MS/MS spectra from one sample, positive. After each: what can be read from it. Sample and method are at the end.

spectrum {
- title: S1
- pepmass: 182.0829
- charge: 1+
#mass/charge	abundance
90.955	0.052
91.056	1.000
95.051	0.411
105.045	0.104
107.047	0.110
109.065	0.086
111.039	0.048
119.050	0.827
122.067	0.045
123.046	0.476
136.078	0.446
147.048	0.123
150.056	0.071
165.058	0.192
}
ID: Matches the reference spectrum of Tyrosine. Formula C9H11NO3, ion [M+H]+, structure NC(Cc1ccc(O)cc1)C(=O)O. Class: Carboxylic acids and derivatives. RT 0.5 min.
Peak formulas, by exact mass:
- 119.050 C8H7O+ (CH5NO2 lost)
- 109.065 C7H9O+ (C2H3NO2 lost)
- 95.051 C6H7O+ (C3H5NO2 lost)

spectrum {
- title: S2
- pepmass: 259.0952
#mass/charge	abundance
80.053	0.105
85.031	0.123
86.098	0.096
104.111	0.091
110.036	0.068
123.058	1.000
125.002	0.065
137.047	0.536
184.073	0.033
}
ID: Unknown. RT 0.5 min.

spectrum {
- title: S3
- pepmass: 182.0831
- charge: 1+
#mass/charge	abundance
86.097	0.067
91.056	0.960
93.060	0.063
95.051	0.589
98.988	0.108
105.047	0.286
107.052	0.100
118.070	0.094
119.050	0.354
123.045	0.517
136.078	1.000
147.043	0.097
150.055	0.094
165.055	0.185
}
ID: Tyrosine, C9H11NO3, [M+H]+, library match (level 2). SMILES NC(Cc1ccc(O)cc1)C(=O)O. Class: Carboxylic acids and derivatives. RT 0.5 min.
Peak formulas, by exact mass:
- 165.055 C9H9O3+ (NH3 lost)
- 147.043 C9H7O2+ (H2O + NH3 lost)
- 123.045 C7H7O2+ (C2H5NO lost)
- 119.050 C8H7O+ (CH5NO2 lost)
- 91.056 C7H7+ benzyl/tropylium

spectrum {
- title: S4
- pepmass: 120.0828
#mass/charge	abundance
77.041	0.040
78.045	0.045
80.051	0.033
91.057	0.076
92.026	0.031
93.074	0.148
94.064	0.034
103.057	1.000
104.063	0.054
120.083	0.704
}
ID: No annotation. RT 0.6 min.

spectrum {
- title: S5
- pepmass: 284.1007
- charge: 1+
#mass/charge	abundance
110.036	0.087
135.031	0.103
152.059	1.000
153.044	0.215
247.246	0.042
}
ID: Likely formula C10H13N5O5 ([M+H]+, ion C10H14N5O5+). Class: Purine nucleosides. Estimated probability 0.98. RT 0.7 min.
Candidates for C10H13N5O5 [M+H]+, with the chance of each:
- Guanosine, Nc1nc2c(ncn2C2OC(CO)C(O)C2O)c(=O)[nH]1: 42%
- other: 58%
Peak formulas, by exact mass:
- 135.031 C5H3N4O+

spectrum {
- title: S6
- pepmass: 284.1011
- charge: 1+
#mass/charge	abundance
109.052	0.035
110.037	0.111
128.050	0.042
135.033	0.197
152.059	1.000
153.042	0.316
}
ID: Likely formula C10H13N5O5 ([M+H]+, ion C10H14N5O5+). Class: Purine nucleosides. Estimated probability 0.99. RT 0.7 min.
Candidates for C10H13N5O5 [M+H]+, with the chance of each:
- Guanosine, Nc1nc2c(ncn2C2OC(CO)C(O)C2O)c(=O)[nH]1: 43%
- other: 57%

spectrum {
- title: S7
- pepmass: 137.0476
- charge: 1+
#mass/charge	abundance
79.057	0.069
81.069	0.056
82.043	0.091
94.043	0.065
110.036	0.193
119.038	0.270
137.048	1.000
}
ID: Ion formula C3H10N2O2P+; adduct and structure open. Possibly formed in the source. Estimated probability 0.93. RT 1.0 min.
Peak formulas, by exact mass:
- 137.048 C3H10N2O2P+ (precursor)
- 110.036 C2H9NO2P+ (HCN lost)

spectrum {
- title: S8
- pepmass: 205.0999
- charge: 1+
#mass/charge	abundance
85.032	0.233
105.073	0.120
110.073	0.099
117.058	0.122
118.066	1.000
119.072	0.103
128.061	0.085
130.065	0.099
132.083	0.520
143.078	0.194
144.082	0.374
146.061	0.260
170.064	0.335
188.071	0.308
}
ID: Ion formula C11H13N2O2+; adduct and structure open. Class: Indoles and derivatives. Estimated probability 0.92. RT 1.2 min.
Candidates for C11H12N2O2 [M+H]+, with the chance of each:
- Tryptophan, NC(Cc1c[nH]c2ccccc12)C(=O)O: 22%
- other: 78%
Peak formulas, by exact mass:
- 188.071 C11H10NO2+ (NH3 lost)
- 146.061 C9H8NO+ (C2H5NO lost)
- 144.082 C10H10N+ (CH3NO2 lost)
- 130.065 C9H8N+ (C2H5NO2 lost)
- 118.066 C8H8N+ (C3H5NO2 lost)

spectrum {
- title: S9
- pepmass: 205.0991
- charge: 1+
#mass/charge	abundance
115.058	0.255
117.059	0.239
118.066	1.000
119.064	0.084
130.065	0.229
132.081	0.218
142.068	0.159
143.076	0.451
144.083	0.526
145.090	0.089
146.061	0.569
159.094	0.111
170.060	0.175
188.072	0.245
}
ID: Level 2: Tryptophan | C11H12N2O2 | [M+H]+ | NC(Cc1c[nH]c2ccccc12)C(=O)O. Compound class: Indoles and derivatives. RT 1.9 min.
Peak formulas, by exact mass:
- 188.072 C11H10NO2+ (NH3 lost)
- 170.060 C11H8NO+ (H2O + NH3 lost)
- 146.061 C9H8NO+ (C2H5NO lost)
- 132.081 C9H10N+ (C2H3NO2 lost)
- 130.065 C9H8N+ indolylmethyl (quinolinium)
- 118.066 C8H8N+ (C3H5NO2 lost)

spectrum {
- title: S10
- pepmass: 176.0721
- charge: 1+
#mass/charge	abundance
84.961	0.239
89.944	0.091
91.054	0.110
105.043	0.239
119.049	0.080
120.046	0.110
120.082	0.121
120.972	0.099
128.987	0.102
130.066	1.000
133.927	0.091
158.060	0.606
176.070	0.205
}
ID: Likely formula C10H9NO2 ([M+H]+, ion C10H10NO2+). Estimated probability 0.93. RT 2.1 min.
Peak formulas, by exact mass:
- 176.070 C10H10NO2+ (precursor)
- 158.060 C10H8NO+ (H2O lost)
- 130.066 C9H8N+ (CH2O2 lost)
- 120.082 C8H10N+ (C2O2 lost)
- 119.049 C8H7O+ (C2H3NO lost)
- 91.054 C7H7+ (C3H3NO2 lost)

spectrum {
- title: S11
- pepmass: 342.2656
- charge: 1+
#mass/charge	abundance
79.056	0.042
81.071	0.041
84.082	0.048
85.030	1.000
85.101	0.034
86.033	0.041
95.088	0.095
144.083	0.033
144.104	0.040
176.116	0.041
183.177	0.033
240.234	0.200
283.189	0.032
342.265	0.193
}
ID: Ion formula C19H36NO4+; adduct and structure open. Class: Fatty Acyls. Estimated probability 0.90. RT 3.0 min.
Peak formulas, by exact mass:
- 342.265 C19H36NO4+ (precursor)
- 240.234 C15H30NO+
- 85.030 C4H5O2+
- 84.082 C5H10N+
- 81.071 C6H9+

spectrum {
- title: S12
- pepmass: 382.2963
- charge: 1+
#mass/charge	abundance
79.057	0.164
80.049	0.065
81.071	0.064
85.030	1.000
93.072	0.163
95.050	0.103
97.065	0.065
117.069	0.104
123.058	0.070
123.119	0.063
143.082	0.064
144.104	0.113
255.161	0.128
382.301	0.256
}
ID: Ion formula C22H40NO4+; adduct and structure open. Class: Fatty Acyls. Estimated probability 0.97. RT 3.1 min.
Peak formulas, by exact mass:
- 255.161 C14H23O4+
- 117.069 C9H9+
- 97.065 C6H9O+
- 95.050 C6H7O+
- 85.030 C4H5O2+
- 81.071 C6H9+
- 80.049 C5H6N+

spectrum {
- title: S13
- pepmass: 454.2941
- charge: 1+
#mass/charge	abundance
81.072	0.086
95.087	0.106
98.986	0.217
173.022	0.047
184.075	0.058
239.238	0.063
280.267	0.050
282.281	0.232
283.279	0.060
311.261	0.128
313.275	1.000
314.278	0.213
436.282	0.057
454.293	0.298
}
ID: Ion formula C21H45NO7P+; adduct and structure open. Class: Glycerophospholipids. Estimated probability 1.00. RT 3.4 min.
Peak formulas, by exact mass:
- 454.293 C21H45NO7P+ (precursor)
- 436.282 C21H43NO6P+ (H2O lost)
- 313.275 C19H37O3+
- 311.261 C19H35O3+
- 282.281 C18H36NO+
- 239.238 C16H31O+
- 184.075 C12H10NO+
- 173.022 C3H10O6P+
- 98.986 H4O4P+
- 95.087 C7H11+

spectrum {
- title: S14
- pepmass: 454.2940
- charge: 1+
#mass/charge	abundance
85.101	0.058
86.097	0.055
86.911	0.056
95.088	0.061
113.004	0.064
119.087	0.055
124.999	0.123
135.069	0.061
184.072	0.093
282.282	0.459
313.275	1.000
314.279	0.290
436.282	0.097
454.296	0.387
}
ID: Ion formula C21H45NO7P+; adduct and structure open. Class: Glycerophospholipids. Estimated probability 0.99. RT 3.5 min.
Peak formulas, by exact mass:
- 454.296 C21H45NO7P+ (precursor)
- 436.282 C21H43NO6P+ (H2O lost)
- 313.275 C19H37O3+
- 282.282 C18H36NO+
- 124.999 C2H6O4P+
- 86.097 C5H12N+
- 85.101 C6H13+

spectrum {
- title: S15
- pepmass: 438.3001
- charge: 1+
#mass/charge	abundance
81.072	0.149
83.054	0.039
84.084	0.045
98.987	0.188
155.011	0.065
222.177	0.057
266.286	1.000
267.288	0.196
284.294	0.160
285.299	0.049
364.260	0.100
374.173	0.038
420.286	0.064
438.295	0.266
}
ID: Likely formula C21H44NO6P ([M+H]+, ion C21H45NO6P+). Class: Glycerophospholipids. Estimated probability 0.92. RT 3.5 min.
Peak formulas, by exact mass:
- 438.295 C21H45NO6P+ (precursor)
- 420.286 C21H43NO5P+ (H2O lost)
- 364.260 C18H39NO4P+ (C3H6O2 lost)
- 284.294 C18H38NO+
- 266.286 C18H36N+
- 155.011 C3H8O5P+

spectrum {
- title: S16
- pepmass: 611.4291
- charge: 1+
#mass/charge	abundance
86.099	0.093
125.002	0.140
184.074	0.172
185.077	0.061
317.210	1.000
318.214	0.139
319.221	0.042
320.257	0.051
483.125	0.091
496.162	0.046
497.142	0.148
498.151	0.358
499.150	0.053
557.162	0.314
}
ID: Ion formula C36H60NaO6+; adduct and structure open. Estimated probability 0.97. RT 3.6 min.

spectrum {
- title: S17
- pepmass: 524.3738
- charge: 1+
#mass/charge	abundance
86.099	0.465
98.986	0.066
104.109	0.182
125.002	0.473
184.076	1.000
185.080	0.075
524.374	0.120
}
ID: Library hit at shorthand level: LPC 18:0 | C26H54NO7P | [M+H]+. Ambiguous: LPC 18:0 or its isomer PC O-18:0 fits too. Class: lysophosphatidylcholine. RT 3.7 min.
Peak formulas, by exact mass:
- 524.374 C26H55NO7P+ (precursor)
- 184.076 C12H10NO+

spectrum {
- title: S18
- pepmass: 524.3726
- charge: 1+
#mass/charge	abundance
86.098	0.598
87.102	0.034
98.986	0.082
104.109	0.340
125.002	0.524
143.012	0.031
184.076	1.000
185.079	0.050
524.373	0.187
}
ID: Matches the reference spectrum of LPC 18:0: C26H54NO7P, ion [M+H]+. Ambiguous: LPC 18:0 or its isomer PC O-18:0 fits too. Class: lysophosphatidylcholine. RT 3.7 min.
Peak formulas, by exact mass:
- 524.373 C26H55NO7P+ (precursor)
- 184.076 C12H10NO+

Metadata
Organism: Mus musculus
MS platform: maXis
Preparation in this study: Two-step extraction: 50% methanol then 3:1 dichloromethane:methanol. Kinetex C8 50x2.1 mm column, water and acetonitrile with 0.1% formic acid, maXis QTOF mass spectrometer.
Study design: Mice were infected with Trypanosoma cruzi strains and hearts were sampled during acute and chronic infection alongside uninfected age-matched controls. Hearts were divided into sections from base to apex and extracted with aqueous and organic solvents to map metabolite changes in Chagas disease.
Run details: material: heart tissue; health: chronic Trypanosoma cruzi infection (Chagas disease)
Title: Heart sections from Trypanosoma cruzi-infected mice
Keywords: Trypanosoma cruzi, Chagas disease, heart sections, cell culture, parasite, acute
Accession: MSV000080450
